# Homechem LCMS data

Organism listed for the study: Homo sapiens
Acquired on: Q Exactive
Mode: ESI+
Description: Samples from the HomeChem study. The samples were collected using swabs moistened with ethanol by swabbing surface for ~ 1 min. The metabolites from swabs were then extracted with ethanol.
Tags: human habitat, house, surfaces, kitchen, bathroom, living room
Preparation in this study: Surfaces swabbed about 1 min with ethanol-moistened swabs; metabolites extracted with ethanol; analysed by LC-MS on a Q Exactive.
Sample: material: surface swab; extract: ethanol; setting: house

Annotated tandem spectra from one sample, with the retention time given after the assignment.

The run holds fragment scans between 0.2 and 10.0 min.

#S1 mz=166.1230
m=103.0544;h=2[C8H7+ loss of C2H9NO] m=118.0864;h=2 m=120.0810;h=51[C8H10N+ loss of C2H6O] m=122.0966;h=20[C8H12N+ loss of C2H4O] m=131.0493;h=2 m=138.0551;h=4 m=148.0758;h=5 m=148.1124;h=2[C10H14N+ loss of H2O] m=166.1230;h=100[precursor]
Call: Composition C10H16NO+; not identified further. Observed at 28 s.

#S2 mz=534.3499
m=87.0443;h=17[C4H7O2+] m=89.0599;h=100[C4H9O2+] m=103.0391;h=5[C4H7O3+] m=131.0702;h=4 m=133.0860;h=56[C6H13O3+] m=177.1123;h=13[C8H17O4+] m=339.2888;h=3 m=459.2801;h=9[C20H43O11+ loss of C3H9NO] m=517.3298;h=4
Call: Likely formula C23H48O12 ([M+NH4]+, ion C23H52NO12+). Likely class: Organooxygen compounds. Observed at 177 s.
Ranked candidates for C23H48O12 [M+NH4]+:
  CC(O)COCCOCCOCCOCCOCCOCCOCCOCCOCCOCCO (0.30)
  COCCOCCOCCOCCOCCOCCOCCOCCOCCOCCOCCO (0.28)
  OCCCOCCOCCOCCOCCOCCOCCOCCOCCOCCOCCO (0.12)
  CC(CO)OCCOCCOCCOCCOCCOCCOCCOCCOCCOCCO (in silico) (0.03)
  none of these (0.27)

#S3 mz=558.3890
m=85.0651;h=5[C5H9O+] m=87.0442;h=8[C4H7O2+] m=95.0494;h=4[C6H7O+] m=97.0650;h=4[C6H9O+] m=99.0441;h=5[C5H7O2+] m=101.0600;h=18[C5H9O2+] m=103.0755;h=34[C5H11O2+] m=107.0857;h=6[C8H11+] m=109.0649;h=5[C7H9O+] m=115.0752;h=6[C6H11O2+] m=117.0549;h=100[C5H9O3+] m=117.0912;h=12[C6H13O2+] m=123.0805;h=4[C8H11O+] m=125.0964;h=6[C8H13O+] m=127.0757;h=4 m=127.1121;h=4[C8H15O+] m=131.0705;h=91[C6H11O3+] m=143.1069;h=4[C8H15O2+] m=161.1177;h=7[C8H17O3+] m=175.0968;h=8[C8H15O4+] m=175.1331;h=5[C9H19O3+] m=189.1124;h=4
Call: Likely formula C26H52O11 ([M+NH4]+, ion C26H56NO11+). Observed at 265 s.

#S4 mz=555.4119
m=81.0702;h=5[C6H9+] m=83.0859;h=4 m=85.1014;h=23[C6H13+] m=87.0442;h=8[C4H7O2+] m=89.0599;h=100[C4H9O2+] m=93.0701;h=4[C7H9+] m=95.0858;h=4 m=97.1013;h=6[C7H13+] m=105.0700;h=3 m=107.0858;h=5[C8H11+] m=109.1015;h=4 m=111.0805;h=3 m=117.0910;h=6[C6H13O2+] m=119.0858;h=3 m=125.0964;h=5[C8H13O+] m=133.0862;h=40[C6H13O3+] m=135.0809;h=4 m=149.1327;h=3 m=177.1128;h=10[C8H17O4+] m=227.1286;h=5[C12H19O4+]
Call: Composition C28H59O10+; not identified further. Likely class: Organooxygen compounds. Observed at 353 s.

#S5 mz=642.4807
m=81.0703;h=6[C6H9+] m=83.0859;h=9[C6H11+] m=85.1014;h=100[C6H13+] m=87.0443;h=71[C4H7O2+] m=89.0599;h=27[C4H9O2+] m=93.0700;h=6[C7H9+] m=95.0856;h=9[C7H11+] m=97.1014;h=10[C7H13+] m=99.1170;h=7[C7H15+] m=103.0391;h=49[C4H7O3+] m=107.0857;h=6[C8H11+] m=109.1014;h=7[C8H13+] m=117.0912;h=23[C6H13O2+] m=121.1015;h=5[C9H13+] m=131.0706;h=7[C6H11O3+] m=133.0862;h=16[C6H13O3+] m=141.1640;h=13[C10H21+] m=147.0654;h=6[C6H11O4+] m=235.1181;h=6[C10H19O6+] m=253.1287;h=5[C10H21O7+] m=624.4340;h=6 m=642.4856;h=15[precursor]
Call: Likely formula C32H64O11 ([M+NH4]+, ion C32H68NO11+). Likely class: Carboxylic acids and derivatives. Observed at 425 s.
Ranked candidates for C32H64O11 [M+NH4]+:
  CCCCCCCCCCOCCOCCOCCOCCOCCOCCOCCOCCOCC(=O)OC(C)(C)C (0.12)
  CCCCCCCCCCCCOCCOCCOCCOCCOCCOCCOCCOCCOCCC(=O)OC (0.04)
  CCCCCCCCCCCCCCOCCOCCOCCOCCOCCOCCOCCOCCOCC(=O)O (0.03)
  none of these (0.81)

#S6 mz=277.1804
m=79.0546;h=23[C6H7+ loss of C11H18O3] m=81.0702;h=33[C6H9+ loss of C11H16O3] m=93.0701;h=47[C7H9+ loss of C10H16O3] m=95.0857;h=41[C7H11+ loss of C10H14O3] m=105.0700;h=28[C8H9+ loss of C9H16O3] m=107.0857;h=52[C8H11+ loss of C9H14O3] m=109.0650;h=30[C7H9O+ loss of C10H16O2] m=109.1014;h=32[C8H13+ loss of C9H12O3] m=119.0857;h=28[C9H11+ loss of C8H14O3] m=121.1013;h=48[C9H13+ loss of C8H12O3] m=123.0805;h=42[C8H11O+ loss of C9H14O2] m=125.0599;h=21 m=133.1015;h=30[C10H13+ loss of C7H12O3] m=135.1169;h=35[C10H15+ loss of C7H10O3] m=147.1170;h=33[C11H15+ loss of C6H10O3] m=149.0965;h=33[C10H13O+ loss of C7H12O2] m=149.1328;h=24[C11H17+ loss of C6H8O3] m=159.1172;h=21[C12H15+ loss of C5H10O3] m=213.1641;h=21[C16H21+ loss of CH2O2 + H2O] m=231.1750;h=34[C16H23O+ loss of CH2O2] m=259.1698;h=29[C17H23O2+ loss of H2O] m=277.1801;h=100[precursor]
Call: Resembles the [M+H-H2O]+ spectrum of a known compound (C=C1CCC2C(C)(C(=O)O)CCCC2(C)C1CCC(=CCO)CO, m/z 319.2268); the precursor differs by -C3H6. That gives C17H25O3+. The formula is firmer than the structure. Observed at 259 s.

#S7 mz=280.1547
m=143.0860;h=8[C11H11+ loss of C4H11NO4] m=145.1013;h=6[C11H13+ loss of C4H9NO4] m=149.0966;h=14 m=157.1010;h=7[C12H13+ loss of C3H9NO4] m=159.0809;h=9 m=166.0775;h=11[C13H10+•] m=171.0806;h=7[C12H11O+ loss of C3H11NO3] m=171.1171;h=14[C13H15+ loss of C2H7NO4] m=173.0968;h=13[C12H13O+ loss of C3H9NO3] m=181.1015;h=82[C14H13+ loss of CH9NO4] m=184.0881;h=5 m=185.0964;h=11 m=199.1120;h=75[C14H15O+ loss of CH7NO3] m=209.0964;h=20[C15H13O+ loss of H9NO3] m=212.0803;h=6 m=217.1233;h=13[C14H17O2+ loss of CH5NO2] m=227.1070;h=66[C15H15O2+ loss of 2 H2O + NH3] m=245.1177;h=100[C15H17O3+ loss of H2O + NH3] m=257.0703;h=5 m=262.1816;h=5 m=263.1284;h=27[C15H19O4+ loss of NH3] m=280.1552;h=10[precursor]
Call: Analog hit: 4,6-Dihydroxy-5a-methyl-3-methylene-2-oxododecahydronaphtho[1,2-b]furan-9-carbaldehyde | C=C1C(=O)OC2C1C(O)CC1(C)C(O)CCC(C=O)C21 | [M+NH4]+ | delta -18.0106 | -H2O. Ion formula C15H22NO4+. The link is tentative. Observed at 205 s.

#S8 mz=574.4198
m=75.0443;h=9[C3H7O2+] m=87.0444;h=12[C4H7O2+] m=89.0599;h=75[C4H9O2+] m=95.0493;h=6[C6H7O+] m=97.0651;h=7[C6H9O+] m=99.0807;h=8[C6H11O+] m=101.0599;h=31[C5H9O2+] m=103.0755;h=100[C5H11O2+] m=107.0855;h=7[C8H11+] m=109.0650;h=6[C7H9O+] m=115.0755;h=16[C6H11O2+] m=117.0912;h=30[C6H13O2+] m=123.0806;h=6[C8H11O+] m=125.0962;h=7[C8H13O+] m=133.0862;h=19[C6H13O3+] m=143.1069;h=6[C8H15O2+] m=147.1018;h=39[C7H15O3+] m=161.1173;h=26[C8H17O3+] m=175.1328;h=7[C9H19O3+] m=205.1438;h=11[C10H21O4+] m=219.1592;h=10[C11H23O4+] m=557.3883;h=6
Call: Likely formula C27H56O11 ([M+NH4]+, ion C27H60NO11+). Likely class: Organooxygen compounds. Observed at 246 s.

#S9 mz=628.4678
m=81.0702;h=9[C6H9+] m=83.0859;h=10[C6H11+] m=85.1014;h=71[C6H13+] m=87.0443;h=12[C4H7O2+] m=89.0599;h=100[C4H9O2+] m=93.0699;h=9[C7H9+] m=95.0857;h=10[C7H11+] m=97.1015;h=7[C7H13+] m=99.0445;h=7[C5H7O2+] m=99.1169;h=6[C7H15+] m=101.0598;h=7[C5H9O2+] m=103.0391;h=44[C4H7O3+] m=107.0855;h=7[C8H11+] m=109.1017;h=11[C8H13+] m=117.0912;h=13[C6H13O2+] m=119.0859;h=7[C9H11+] m=121.1017;h=8[C9H13+] m=125.0961;h=8[C8H13O+] m=133.0861;h=51[C6H13O3+] m=141.1643;h=7[C10H21+] m=149.0965;h=7[C10H13O+] m=177.1127;h=10[C8H17O4+]
Call: Likely formula C31H62O11 ([M+NH4]+, ion C31H66NO11+). Likely class: Carboxylic acids and derivatives. Observed at 410 s.

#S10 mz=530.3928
m=81.0701;h=4 m=85.0649;h=6[C5H9O+] m=87.0444;h=9[C4H7O2+] m=87.0805;h=4 m=89.0599;h=36[C4H9O2+] m=97.0649;h=5[C6H9O+] m=99.0443;h=4[C5H7O2+] m=99.0804;h=7[C6H11O+] m=101.0599;h=25[C5H9O2+] m=103.0755;h=100[C5H11O2+] m=107.0858;h=4 m=109.0650;h=4 m=115.0756;h=16[C6H11O2+] m=117.0912;h=42[C6H13O2+] m=125.0961;h=6[C8H13O+] m=143.1065;h=5[C8H15O2+] m=147.1017;h=18[C7H15O3+] m=161.1175;h=34[C8H17O3+] m=175.1332;h=10[C9H19O3+] m=205.1439;h=5[C10H21O4+] m=219.1593;h=12[C11H23O4+] m=513.3648;h=8[C25H53O10+ loss of NH3]
Call: Likely formula C25H52O10 ([M+NH4]+, ion C25H56NO10+). Likely class: Organooxygen compounds. Observed at 243 s.

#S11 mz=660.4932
m=81.0701;h=5[C6H9+] m=83.0858;h=6[C6H11+] m=85.0650;h=6[C5H9O+] m=87.0442;h=11[C4H7O2+] m=97.0649;h=7[C6H9O+] m=99.0804;h=12[C6H11O+] m=101.0600;h=23[C5H9O2+] m=101.0962;h=5[C6H13O+] m=103.0755;h=77[C5H11O2+] m=107.0855;h=5[C8H11+] m=115.0755;h=29[C6H11O2+] m=117.0911;h=100[C6H13O2+] m=119.0858;h=5[C9H11+] m=123.0804;h=5[C8H11O+] m=125.0961;h=8[C8H13O+] m=143.1070;h=5[C8H15O2+] m=161.1174;h=27[C8H17O3+] m=175.1331;h=31[C9H19O3+] m=219.1593;h=16[C11H23O4+] m=227.1280;h=6[C12H19O4+] m=233.1752;h=11[C12H25O4+] m=277.2014;h=5[C14H29O5+]
Call: Likely formula C32H66O12 ([M+NH4]+, ion C32H70NO12+). Observed at 295 s.
Ranked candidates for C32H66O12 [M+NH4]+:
  CC(O)COC(C)COC(C)COC(C)COC(C)COC(C)COC(C)COC(C)COC(C)COC(C)COCCO (in silico) (0.08)
  CC(CO)OCC(C)OCC(C)OCC(C)OCC(C)OCC(C)OCC(C)OCC(C)OCC(C)OCC(C)OCCO (in silico) (0.06)
  CCOCC(O)COC(C)COC(C)COC(C)COC(C)COC(C)COC(C)COC(C)COC(C)COC(C)CO (0.04)
  none of these (0.82)

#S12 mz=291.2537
m=81.0702;h=6[C6H9+] m=85.1014;h=27[C6H13+] m=89.0600;h=100 m=93.0701;h=6[C7H9+ loss of C9H26O4] m=95.0858;h=5[C7H11+ loss of C9H24O4] m=105.0700;h=3 m=107.0857;h=5[C8H11+ loss of C8H24O4] m=109.0651;h=4 m=109.1013;h=5[C8H13+ loss of C8H22O4] m=119.0856;h=4[C9H11+ loss of C7H24O4] m=121.1015;h=3 m=133.0863;h=13 m=133.1016;h=4 m=135.0805;h=3 m=145.1017;h=3 m=147.1169;h=3 m=151.0968;h=18[C6H15O4+ loss of C10H20] m=165.0916;h=5 m=193.1226;h=5 m=227.0963;h=4 m=245.1908;h=4 m=273.1852;h=4
Call: Likely formula C16H34O4 ([M+H]+, ion C16H35O4+). Likely class: Organooxygen compounds. Observed at 354 s.
Ranked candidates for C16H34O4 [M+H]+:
  2-[2-(2-decoxyethoxy)ethoxy]ethanol, CCCCCCCCCCOCCOCCOCCO (0.30)
  2-[2-[2-(8-methylnonoxy)ethoxy]ethoxy]ethanol, CC(C)CCCCCCCOCCOCCOCCO (0.16)
  2-[2-[2-(7-methylnonoxy)ethoxy]ethoxy]ethanol, CCC(C)CCCCCCOCCOCCOCCO (0.06)
  2-[2-[2-(3-methylnonoxy)ethoxy]ethoxy]ethanol, CCCCCCC(C)CCOCCOCCOCCO (0.06)
  none of these (0.42)

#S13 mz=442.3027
m=87.0442;h=10[C4H7O2+] m=99.0441;h=3 m=101.0599;h=10[C5H9O2+] m=103.0755;h=29[C5H11O2+] m=117.0548;h=100[C5H9O3+] m=117.0910;h=7[C6H13O2+] m=131.0705;h=71[C6H11O3+] m=147.1018;h=4 m=161.1173;h=4[C8H17O3+] m=175.0969;h=5[C8H15O4+] m=425.2769;h=4
Call: Likely formula C20H40O9 ([M+NH4]+, ion C20H44NO9+). Observed at 227 s.

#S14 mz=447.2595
m=93.0701;h=1 m=99.0443;h=1[C5H7O2+] m=107.0856;h=1[C8H11+] m=109.0647;h=1 m=121.1014;h=1 m=123.0804;h=1[C8H11O+] m=125.0962;h=1 m=139.0753;h=1 m=167.0703;h=1 m=273.1685;h=1 m=331.2097;h=2[C15H32NaO6+ loss of C5H8O3] m=375.2360;h=10[C17H36NaO7+ loss of C3H4O2] m=389.2059;h=1 m=389.2518;h=24[C18H38NaO7+ loss of C2H2O2] m=447.2576;h=100[precursor]
Call: Likely formula C20H40O9 ([M+Na]+, ion C20H40NaO9+). Likely class: Carboxylic acids and derivatives. Observed at 230 s.
Ranked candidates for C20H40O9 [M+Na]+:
  CCC(C)COCCOCCOCCOCCOCCOCCOCCC(=O)O (0.30)
  CCCCCCOCCOCCOCCOCCOCCOCCOCC(=O)O (0.15)
  CCCCCOCCOCCOCCOCCOCCOCCOCCC(=O)O (0.07)
  none of these (0.48)

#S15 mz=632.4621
m=75.0444;h=6[C3H7O2+] m=81.0701;h=6[C6H9+] m=83.0495;h=5[C5H7O+] m=85.0651;h=6[C5H9O+] m=87.0443;h=12[C4H7O2+] m=89.0600;h=79[C4H9O2+] m=95.0857;h=5[C7H11+] m=97.0649;h=8[C6H9O+] m=99.0807;h=6[C6H11O+] m=101.0599;h=27[C5H9O2+] m=103.0755;h=100[C5H11O2+] m=109.1016;h=5[C8H13+] m=115.0755;h=19[C6H11O2+] m=117.0911;h=22[C6H13O2+] m=125.0962;h=6[C8H13O+] m=133.0861;h=21[C6H13O3+] m=143.1069;h=5[C8H15O2+] m=147.1018;h=25[C7H15O3+] m=161.1175;h=25[C8H17O3+] m=175.1331;h=6[C9H19O3+] m=205.1427;h=14 m=219.1594;h=10[C11H23O4+]
Call: Likely formula C30H62O12 ([M+NH4]+, ion C30H66NO12+). Observed at 262 s.

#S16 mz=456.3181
m=87.0442;h=4 m=101.0599;h=13[C5H9O2+] m=103.0755;h=17[C5H11O2+] m=117.0912;h=10[C6H13O2+] m=131.0705;h=100[C6H11O3+] m=175.1328;h=4 m=439.2908;h=3
Call: Likely formula C21H42O9 ([M+NH4]+, ion C21H46NO9+). Likely class: Organooxygen compounds. Observed at 244 s.
Ranked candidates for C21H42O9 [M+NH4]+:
  CC(O)COC(C)COC(C)COC(C)COC(C)COC(C)COC(C)C(=O)O (in silico) (0.19)
  CC(O)COC(C)COC(C)COC(C)COC(C)COC(C)COCCC(=O)O (0.08)
  none of these (0.73)

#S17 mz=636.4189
m=87.0443;h=20[C4H7O2+] m=89.0599;h=100[C4H9O2+] m=133.0861;h=46[C6H13O3+] m=177.1125;h=10[C8H17O4+] m=503.3056;h=5[C22H47O12+ loss of C6H15NO2]
Call: Likely formula C28H58O14 ([M+NH4]+, ion C28H62NO14+). Likely class: Organooxygen compounds. Observed at 195 s.
Ranked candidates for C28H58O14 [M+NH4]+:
  CCOCCOCCOCCOCCOCCOCCOCCOCCOCCOCCOCCOCCOCCO (0.19)
  OCCOCCOCCOCCOCCOCCOCCCCOCCOCCOCCOCCOCCOCCO (in silico) (0.13)
  none of these (0.68)

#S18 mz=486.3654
m=97.0650;h=6[C6H9O+] m=99.0442;h=4[C5H7O2+] m=99.0807;h=6[C6H11O+] m=101.0600;h=17[C5H9O2+] m=101.0963;h=4[C6H13O+] m=103.0755;h=100[C5H11O2+] m=115.0755;h=17[C6H11O2+] m=117.0912;h=65[C6H13O2+] m=161.1176;h=34[C8H17O3+] m=175.1332;h=20[C9H19O3+] m=219.1594;h=16[C11H23O4+] m=233.1747;h=7[C12H25O4+] m=237.1704;h=3 m=277.2019;h=6 m=295.2137;h=5 m=469.3378;h=12[C23H49O9+ loss of NH3]
Call: Likely formula C23H48O9 ([M+NH4]+, ion C23H52NO9+). Observed at 243 s.

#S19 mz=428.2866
m=85.0650;h=4 m=87.0443;h=8[C4H7O2+] m=89.0599;h=12[C4H9O2+] m=95.0493;h=3 m=99.0443;h=3 m=101.0598;h=7[C5H9O2+] m=103.0392;h=13[C4H7O3+] m=103.0756;h=19[C5H11O2+] m=115.0755;h=4 m=117.0548;h=100[C5H9O3+] m=117.0912;h=8[C6H13O2+] m=131.0705;h=25[C6H11O3+] m=133.0860;h=4[C6H13O3+] m=147.1018;h=3 m=161.0812;h=4[C7H13O4+] m=161.1176;h=5[C8H17O3+] m=175.0968;h=5[C8H15O4+] m=411.2593;h=5[C19H39O9+ loss of NH3]
Call: Likely formula C19H38O9 ([M+NH4]+, ion C19H42NO9+). Observed at 212 s.
